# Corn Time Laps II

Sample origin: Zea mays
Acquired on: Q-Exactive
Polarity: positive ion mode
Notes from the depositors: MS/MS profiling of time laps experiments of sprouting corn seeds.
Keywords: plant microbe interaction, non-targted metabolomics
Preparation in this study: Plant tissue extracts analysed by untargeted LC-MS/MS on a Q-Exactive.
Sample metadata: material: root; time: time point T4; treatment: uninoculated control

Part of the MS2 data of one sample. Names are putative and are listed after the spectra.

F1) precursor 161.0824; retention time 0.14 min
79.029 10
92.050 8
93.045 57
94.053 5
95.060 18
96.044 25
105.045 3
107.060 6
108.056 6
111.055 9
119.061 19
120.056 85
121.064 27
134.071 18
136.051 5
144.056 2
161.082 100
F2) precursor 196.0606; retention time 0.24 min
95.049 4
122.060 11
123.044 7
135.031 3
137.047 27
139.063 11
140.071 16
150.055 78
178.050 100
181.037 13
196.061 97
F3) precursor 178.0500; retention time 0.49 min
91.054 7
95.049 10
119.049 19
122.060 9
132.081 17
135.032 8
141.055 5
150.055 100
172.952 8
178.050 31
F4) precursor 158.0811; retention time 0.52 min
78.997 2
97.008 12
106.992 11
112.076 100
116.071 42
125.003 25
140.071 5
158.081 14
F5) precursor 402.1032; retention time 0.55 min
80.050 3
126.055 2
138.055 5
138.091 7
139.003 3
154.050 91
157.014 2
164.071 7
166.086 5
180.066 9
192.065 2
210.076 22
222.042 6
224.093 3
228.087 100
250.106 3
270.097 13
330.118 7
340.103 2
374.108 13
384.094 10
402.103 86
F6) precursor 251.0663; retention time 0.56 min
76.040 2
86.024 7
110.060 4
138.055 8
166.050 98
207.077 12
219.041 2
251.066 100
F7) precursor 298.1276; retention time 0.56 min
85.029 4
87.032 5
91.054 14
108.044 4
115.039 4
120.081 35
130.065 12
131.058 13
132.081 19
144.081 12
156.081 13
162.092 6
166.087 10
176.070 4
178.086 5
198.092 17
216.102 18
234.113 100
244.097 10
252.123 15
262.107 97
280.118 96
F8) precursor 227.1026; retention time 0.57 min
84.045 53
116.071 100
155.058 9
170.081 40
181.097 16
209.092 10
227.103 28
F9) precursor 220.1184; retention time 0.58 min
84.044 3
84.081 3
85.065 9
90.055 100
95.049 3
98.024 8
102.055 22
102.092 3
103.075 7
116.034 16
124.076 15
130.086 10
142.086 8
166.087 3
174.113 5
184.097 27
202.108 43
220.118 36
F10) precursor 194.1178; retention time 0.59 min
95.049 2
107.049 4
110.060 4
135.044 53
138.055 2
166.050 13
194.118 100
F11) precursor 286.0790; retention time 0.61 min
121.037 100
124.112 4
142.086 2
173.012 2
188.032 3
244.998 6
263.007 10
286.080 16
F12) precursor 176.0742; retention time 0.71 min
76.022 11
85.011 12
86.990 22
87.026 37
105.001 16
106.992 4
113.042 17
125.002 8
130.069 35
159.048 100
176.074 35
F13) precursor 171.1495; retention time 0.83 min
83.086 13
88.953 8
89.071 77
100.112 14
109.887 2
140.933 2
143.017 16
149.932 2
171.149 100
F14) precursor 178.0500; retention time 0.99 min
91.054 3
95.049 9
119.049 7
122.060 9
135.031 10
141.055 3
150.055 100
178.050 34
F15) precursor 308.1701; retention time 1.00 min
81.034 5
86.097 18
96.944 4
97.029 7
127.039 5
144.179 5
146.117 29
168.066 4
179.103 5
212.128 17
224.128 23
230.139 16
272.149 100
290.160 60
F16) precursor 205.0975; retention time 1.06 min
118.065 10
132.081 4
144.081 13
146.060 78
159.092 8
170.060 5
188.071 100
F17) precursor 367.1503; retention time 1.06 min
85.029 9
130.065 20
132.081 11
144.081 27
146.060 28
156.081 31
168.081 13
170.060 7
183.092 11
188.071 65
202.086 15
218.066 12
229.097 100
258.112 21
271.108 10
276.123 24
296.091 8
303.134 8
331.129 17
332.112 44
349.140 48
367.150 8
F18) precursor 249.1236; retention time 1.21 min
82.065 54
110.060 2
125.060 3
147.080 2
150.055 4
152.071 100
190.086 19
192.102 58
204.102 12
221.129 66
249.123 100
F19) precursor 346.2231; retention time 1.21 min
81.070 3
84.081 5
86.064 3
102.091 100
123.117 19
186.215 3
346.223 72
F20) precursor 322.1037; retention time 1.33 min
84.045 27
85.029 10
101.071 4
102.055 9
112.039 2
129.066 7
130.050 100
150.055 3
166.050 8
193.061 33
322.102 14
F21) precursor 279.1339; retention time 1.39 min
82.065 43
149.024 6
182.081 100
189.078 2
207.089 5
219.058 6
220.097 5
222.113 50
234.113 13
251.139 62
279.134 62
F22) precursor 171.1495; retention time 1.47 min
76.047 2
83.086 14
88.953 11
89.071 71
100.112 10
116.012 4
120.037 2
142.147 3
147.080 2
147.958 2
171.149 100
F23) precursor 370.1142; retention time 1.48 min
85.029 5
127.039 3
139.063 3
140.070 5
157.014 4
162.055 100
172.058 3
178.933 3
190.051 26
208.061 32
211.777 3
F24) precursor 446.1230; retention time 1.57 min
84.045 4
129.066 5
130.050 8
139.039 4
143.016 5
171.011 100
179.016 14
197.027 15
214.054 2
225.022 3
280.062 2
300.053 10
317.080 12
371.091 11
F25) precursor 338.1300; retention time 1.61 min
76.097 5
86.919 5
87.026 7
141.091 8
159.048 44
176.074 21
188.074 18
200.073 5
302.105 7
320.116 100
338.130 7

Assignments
F1 (161.0824): The ion is C8H9N4+.
Peak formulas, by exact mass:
- 79.029: C4H3N2+ loss of C4H6N2
- 92.050: C6H6N+ loss of C2H3N3
- 93.045: C5H5N2+ loss of C3H4N2
- 95.060: C5H7N2+ loss of C3H2N2
- 107.060: C6H7N2+ loss of C2H2N2
- 108.056: C5H6N3+ loss of C3H3N
- 119.061: C7H7N2+ loss of CH2N2
- 120.056: C6H6N3+ loss of C2H3N
- 121.064: C6H7N3+•
- 134.071: C7H8N3+ loss of HCN
- 161.082: C8H9N4+ precursor
F2 (196.0606): Likely formula C9H9NO4 ([M+H]+, ion C9H10NO4+).
Chance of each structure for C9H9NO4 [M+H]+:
- 2-Hydroxy-7-methoxy-2H-1,4-benzoxazin-3(4H)-one, COc1ccc2c(c1)OC(O)C(=O)N2, p=0.54
- something else, p=0.46
Peak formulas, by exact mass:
- 95.049: C6H7O+
- 122.060: C7H8NO+ loss of C2H2O3
- 123.044: C7H7O2+ loss of C2H3NO2
- 137.047: C7H7NO2+•
- 139.063: C7H9NO2+•
- 140.071: C7H10NO2+ loss of C2O2
- 150.055: C8H8NO2+ loss of CH2O2
- 178.050: C9H8NO3+ loss of H2O
- 181.037: C8H7NO4+•
- 196.061: C9H10NO4+ precursor
F3 (178.0500): The ion is C9H8NO3+.
Peak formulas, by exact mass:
- 91.054: C7H7+ loss of C2HNO3
- 95.049: C6H7O+ loss of C3HNO2
- 119.049: C8H7O+ loss of CHNO2
- 122.060: C7H8NO+ loss of C2O2
- 150.055: C8H8NO2+ loss of CO
- 178.050: C9H8NO3+ precursor
F4 (158.0811): C7H11NO3, seen as [M+H]+; assigned to N-acetylproline, CC(=O)N1CCCC1C(=O)O. Likely class: Carboxylic acids and derivatives.
Chance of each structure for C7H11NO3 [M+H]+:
- N-acetylproline, CC(=O)N1CCCC1C(=O)O, p=0.96
- something else, p=0.04
Peak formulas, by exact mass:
- 112.076: C6H10NO+ loss of CH2O2
- 116.071: C5H10NO2+ loss of C2H2O
- 140.071: C7H10NO2+ loss of H2O
- 158.081: C7H12NO3+ precursor
F5 (402.1032): Formula only (level 4): ion C16H20NO11+; adduct uncertain.
Peak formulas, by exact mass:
- 138.055: C7H8NO2+
- 138.091: C8H12NO+
- 154.050: C7H8NO3+
- 164.071: C9H10NO2+
- 166.086: C9H12NO2+
- 180.066: C9H10NO3+
- 210.076: C10H12NO4+
- 228.087: C10H14NO5+
- 270.097: C12H16NO6+
- 330.118: C14H20NO8+ loss of C2O3
- 374.108: C15H20NO10+ loss of CO
- 384.094: C16H18NO10+ loss of H2O
- 402.103: C16H20NO11+ precursor
F6 (251.0663): Ion formula probably C11H11N2O5+. Possibly formed in the source.
Peak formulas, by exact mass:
- 86.024: C3H4NO2+
- 110.060: C6H8NO+
- 138.055: C7H8NO2+
- 166.050: C8H8NO3+ loss of C3H3NO2
- 207.077: C10H11N2O3+ loss of CO2
- 251.066: C11H11N2O5+ precursor
F7 (298.1276): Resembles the [M+H]+ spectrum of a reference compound (O=CC(NC(Cc1ccccc1)C(=O)O)C(O)C(O)C(O)CO, m/z 328.1391); the precursor differs by -CH2O. That gives C14H19NO6 ([M+H]+). Treat the relationship as a lead only.
Peak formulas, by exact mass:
- 85.029: C4H5O2+
- 91.054: C7H7+
- 120.081: C8H10N+
- 130.065: C9H8N+
- 132.081: C9H10N+
- 144.081: C10H10N+
- 156.081: C11H10N+
- 162.092: C10H12NO+
- 166.087: C9H12NO2+
- 178.086: C10H12NO2+
- 198.092: C13H12NO+
- 216.102: C13H14NO2+ loss of CH6O4
- 234.113: C13H16NO3+ loss of CH2O2 + H2O
- 244.097: C14H14NO3+ loss of 3 H2O
- 252.123: C13H18NO4+ loss of CH2O2
- 262.107: C14H16NO4+ loss of 2 H2O
- 280.118: C14H18NO5+ loss of H2O
F8 (227.1026): The ion is C10H15N2O4+. Likely class: Carboxylic acids and derivatives.
Peak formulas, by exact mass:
- 84.045: C4H6NO+
- 116.071: C5H10NO2+
- 170.081: C8H12NO3+ loss of C2H3NO
- 181.097: C9H13N2O2+ loss of CH2O2
- 209.092: C10H13N2O3+ loss of H2O
- 227.103: C10H15N2O4+ precursor
F9 (220.1184): Level 2: pantothenic acid | C9H17NO5 | [M+H]+ | C(CNC(=O)C(O)C(C)(C)CO)C(=O)O.
Peak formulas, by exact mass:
- 85.065: C5H9O+
- 90.055: C3H8NO2+
- 95.049: C6H7O+
- 98.024: C4H4NO2+
- 103.075: C5H11O2+
- 116.034: C4H6NO3+
- 124.076: C7H10NO+ loss of C2H8O4
- 142.086: C7H12NO2+ loss of C2H6O3
- 166.087: C9H12NO2+ loss of 3 H2O
- 174.113: C8H16NO3+ loss of CH2O2
- 184.097: C9H14NO3+ loss of 2 H2O
- 202.108: C9H16NO4+ loss of H2O
- 220.118: C9H18NO5+ precursor
F10 (194.1178): The ion is C11H16NO2+.
Peak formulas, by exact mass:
- 107.049: C7H7O+ loss of C4H9NO
- 110.060: C6H8NO+ loss of C5H8O
- 135.044: C8H7O2+ loss of C3H9N
- 194.118: C11H16NO2+ precursor
F11 (286.0790): Not annotated.
F12 (176.0742): Likely formula C7H13NO2S ([M+H]+, ion C7H14NO2S+). Likely class: Carboxylic acids and derivatives.
Chance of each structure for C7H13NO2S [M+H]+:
- 2-propyl-1,3-thiazolidine-4-carboxylic acid, CCCC1NC(C(=O)O)CS1, p=0.23
- 2-propan-2-yl-1,3-thiazolidine-4-carboxylic acid, CC(C)C1NC(C(=O)O)CS1, p=0.07
- 5,6-dimethylthiomorpholine-3-carboxylic acid, CC1NC(C(=O)O)CSC1C, p=0.05
- something else, p=0.65
Peak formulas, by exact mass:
- 76.022: C2H6NS+
- 85.011: C4H5S+ loss of C3H9NO2
- 86.990: C3H3OS+ loss of C4H11NO
- 87.026: C4H7S+ loss of C3H7NO2
- 105.001: C3H5O2S+ loss of C4H9N
- 113.042: C6H9S+ loss of CH5NO2
- 130.069: C6H12NS+ loss of CH2O2
- 159.048: C7H11O2S+ loss of NH3
- 176.074: C7H14NO2S+ precursor
F13 (171.1495): Likely formula C9H18N2O ([M+H]+, ion C9H19N2O+).
Chance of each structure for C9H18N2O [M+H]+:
- 2-amino-N-cyclohexylpropanamide, CC(N)C(=O)NC1CCCCC1, p=0.04
- 2-(methylamino)-N-(1-methylcyclopentyl)acetamide, CNCC(=O)NC1(C)CCCC1, p=0.04
- 1-Cyclohexyl-3-ethylurea, CCNC(=O)NC1CCCCC1, p=0.04
- something else, p=0.88
Peak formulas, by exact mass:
- 83.086: C6H11+ loss of C3H8N2O
- 89.071: C3H9N2O+ loss of C6H10
- 100.112: C6H14N+ loss of C3H5NO
- 171.149: C9H19N2O+ precursor
F14 (178.0500): The ion is C9H8NO3+.
Peak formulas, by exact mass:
- 95.049: C6H7O+ loss of C3HNO2
- 119.049: C8H7O+ loss of CHNO2
- 122.060: C7H8NO+ loss of C2O2
- 150.055: C8H8NO2+ loss of CO
- 178.050: C9H8NO3+ precursor
F15 (308.1701): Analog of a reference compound (CC(C)CC(NC(C=O)C(O)C(O)C(O)CO)C(=O)O); mass difference +14.0157, +CH2. That gives C13H25NO7 ([M+H]+). The scaffold is a hypothesis.
Peak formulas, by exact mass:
- 86.097: C5H12N+
- 97.029: C5H5O2+
- 127.039: C6H7O3+
- 146.117: C7H16NO2+
- 212.128: C11H18NO3+ loss of C2H8O4
- 224.128: C12H18NO3+ loss of CH8O4
- 230.139: C11H20NO4+ loss of C2H6O3
- 272.149: C13H22NO5+ loss of 2 H2O
- 290.160: C13H24NO6+ loss of H2O
F16 (205.0975): Neutral formula C11H12N2O2 ([M+H]+); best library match Tryptophan, SMILES NC(Cc1c[nH]c2ccccc12)C(=O)O. Could also be O=C(O)CNCc1c[nH]c2ccccc12.
Peak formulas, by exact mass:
- 118.065: C8H8N+ loss of C3H5NO2
- 132.081: C9H10N+ loss of C2H3NO2
- 144.081: C10H10N+ loss of CH3NO2
- 146.060: C9H8NO+ loss of C2H5NO
- 159.092: C10H11N2+ loss of CH2O2
- 170.060: C11H8NO+ loss of H2O + NH3
- 188.071: C11H10NO2+ loss of NH3
F17 (367.1503): Level 3: C17H22N2O7 | [M+H]+ | 1-beta-D-Glucopyranosyl-L-tryptophan or isomer | NC(Cc1cn(C2OC(CO)C(O)C(O)C2O)c2ccccc12)C(=O)O.
Peak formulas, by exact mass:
- 85.029: C4H5O2+
- 130.065: C9H8N+
- 132.081: C9H10N+
- 144.081: C10H10N+
- 146.060: C9H8NO+
- 156.081: C11H10N+
- 168.081: C12H10N+
- 170.060: C11H8NO+
- 183.092: C12H11N2+
- 188.071: C11H10NO2+
- 202.086: C12H12NO2+
- 218.066: C8H12NO6+
- 229.097: C13H13N2O2+
- 258.112: C15H16NO3+
- 276.123: C15H18NO4+ loss of C2H5NO3
- 303.134: C16H19N2O4+ loss of CH2O2 + H2O
- 332.112: C17H18NO6+ loss of H2O + NH3
- 367.150: C17H23N2O7+ precursor
F18 (249.1236): Likely formula C13H16N2O3 ([M+H]+, ion C13H17N2O3+).
Peak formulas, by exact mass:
- 82.065: C5H8N+
- 150.055: C8H8NO2+ loss of C5H9NO
- 152.071: C8H10NO2+ loss of C5H7NO
- 190.086: C11H12NO2+ loss of C2H5NO
- 192.102: C11H14NO2+ loss of C2H3NO
- 204.102: C12H14NO2+ loss of CH3NO
- 221.129: C12H17N2O2+ loss of CO
- 249.123: C13H17N2O3+ precursor
F19 (346.2231): Likely formula C17H31NO6 ([M+H]+, ion C17H32NO6+).
Chance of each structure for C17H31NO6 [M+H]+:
- CC1(C)CC(OC(=O)CCC(=O)OCCO)CC(C)(C)N1CCO (in silico), p=0.16
- CC1(C)CC(OCCOC(=O)CCC(=O)O)CC(C)(C)N1CCO (in silico), p=0.05
- something else, p=0.79
Peak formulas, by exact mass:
- 84.081: C5H10N+
- 102.091: C5H12NO+
- 123.117: C9H15+
- 346.223: C17H32NO6+ precursor
F20 (322.1037): The ion is C14H16N3O6+. Likely class: Carboxylic acids and derivatives.
Peak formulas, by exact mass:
- 84.045: C4H6NO+
- 85.029: C4H5O2+
- 102.055: C4H8NO2+
- 129.066: C5H9N2O2+
- 130.050: C5H8NO3+
- 166.050: C8H8NO3+
- 193.061: C9H9N2O3+
- 322.102: C14H16N3O6+ precursor
F21 (279.1339): Ion formula probably C14H19N2O4+. Possibly formed in the source.
Peak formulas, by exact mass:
- 82.065: C5H8N+
- 149.024: C8H5O3+
- 182.081: C9H12NO3+ loss of C5H7NO
- 220.097: C12H14NO3+ loss of C2H5NO
- 222.113: C12H16NO3+ loss of C2H3NO
- 234.113: C13H16NO3+ loss of CH3NO
- 251.139: C13H19N2O3+ loss of CO
- 279.134: C14H19N2O4+ precursor
F22 (171.1495): Likely formula C9H18N2O ([M+H]+, ion C9H19N2O+).
Chance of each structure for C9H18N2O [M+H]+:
- 2-amino-N-cyclohexylpropanamide, CC(N)C(=O)NC1CCCCC1, p=0.04
- 2-(methylamino)-N-(1-methylcyclopentyl)acetamide, CNCC(=O)NC1(C)CCCC1, p=0.04
- 1-Cyclohexyl-3-ethylurea, CCNC(=O)NC1CCCCC1, p=0.04
- something else, p=0.88
Peak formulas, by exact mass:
- 83.086: C6H11+ loss of C3H8N2O
- 89.071: C3H9N2O+ loss of C6H10
- 100.112: C6H14N+ loss of C3H5NO
- 171.149: C9H19N2O+ precursor
F23 (370.1142): Likely formula C16H19NO9 ([M+H]+, ion C16H20NO9+).
Chance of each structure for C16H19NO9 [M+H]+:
- 7-hydroxy-2-oxindole-3-acetic acid beta-glucoside, O=C(O)CC1C(=O)Nc2c(OC3OC(CO)C(O)C(O)C3O)cccc21, p=0.14
- something else, p=0.86
Peak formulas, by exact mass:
- 85.029: C4H5O2+
- 140.070: C7H10NO2+
- 157.014: C6H5O5+
- 162.055: C9H8NO2+
- 190.051: C10H8NO3+
- 208.061: C10H10NO4+
F24 (446.1230): Likely formula C17H23N3O9S ([M+H]+, ion C17H24N3O9S+). Likely class: Carboxylic acids and derivatives.
Chance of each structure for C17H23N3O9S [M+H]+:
- COc1cc(O)cc(SCC(NC(=O)CCC(N)C(=O)O)C(=O)NCC(=O)O)c1O, p=0.07
- Cc1c(O)cc(O)c(O)c1SCC(NC(=O)CCC(N)C(=O)O)C(=O)NCC(=O)O (in silico), p=0.04
- Cc1cc(O)c(O)c(O)c1SCC(NC(=O)CCC(N)C(=O)O)C(=O)NCC(=O)O (in silico), p=0.04
- Cc1c(SCC(NC(=O)CCC(N)C(=O)O)C(=O)NCC(=O)O)cc(O)c(O)c1O (in silico), p=0.03
- something else, p=0.82
Peak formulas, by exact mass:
- 84.045: C4H6NO+
- 129.066: C5H9N2O2+
- 130.050: C5H8NO3+
- 143.016: C6H7O2S+
- 171.011: C7H7O3S+
- 179.016: C9H7O2S+
- 197.027: C9H9O3S+
- 300.053: C12H14NO6S+
- 317.080: C12H17N2O6S+
- 371.091: C15H19N2O7S+ loss of C2H5NO2
F25 (338.1300): Unknown.
